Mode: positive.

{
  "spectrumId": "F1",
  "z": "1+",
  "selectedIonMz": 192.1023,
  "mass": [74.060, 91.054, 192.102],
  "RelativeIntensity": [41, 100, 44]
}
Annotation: Composition C11H14NO2+; not identified further. tR 1.8 min.

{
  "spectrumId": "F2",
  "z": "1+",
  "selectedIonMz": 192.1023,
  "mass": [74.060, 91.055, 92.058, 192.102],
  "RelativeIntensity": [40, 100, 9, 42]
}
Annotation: Fragments: 91.055 C7H7+, 74.060 C3H8NO+. Composition C11H14NO2+; not identified further. tR 3.3 min.

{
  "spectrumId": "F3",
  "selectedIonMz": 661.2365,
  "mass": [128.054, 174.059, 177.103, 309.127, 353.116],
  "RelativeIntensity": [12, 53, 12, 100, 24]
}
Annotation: Not annotated. tR 4.2 min.

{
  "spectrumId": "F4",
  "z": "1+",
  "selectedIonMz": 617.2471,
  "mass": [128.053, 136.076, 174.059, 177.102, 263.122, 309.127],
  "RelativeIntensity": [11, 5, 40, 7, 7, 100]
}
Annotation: Assigned ions: 174.059 C7H12NO2S+, 128.053 C6H10NS+. Composition C30H41N4O6S2+; not identified further. tR 4.6 min.

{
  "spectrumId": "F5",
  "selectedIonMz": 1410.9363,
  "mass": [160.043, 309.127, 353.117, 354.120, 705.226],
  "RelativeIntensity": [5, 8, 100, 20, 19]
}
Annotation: No annotation. tR 4.9 min.

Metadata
Source: Mus musculus
Instrument: impact II
Preparation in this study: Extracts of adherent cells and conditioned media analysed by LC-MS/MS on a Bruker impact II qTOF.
Strain: RAW264.7
Treatment: exposed to B. thailandensis
Material: conditioned medium
Time: 24 h post exposure
Dose: MOI 20
Title: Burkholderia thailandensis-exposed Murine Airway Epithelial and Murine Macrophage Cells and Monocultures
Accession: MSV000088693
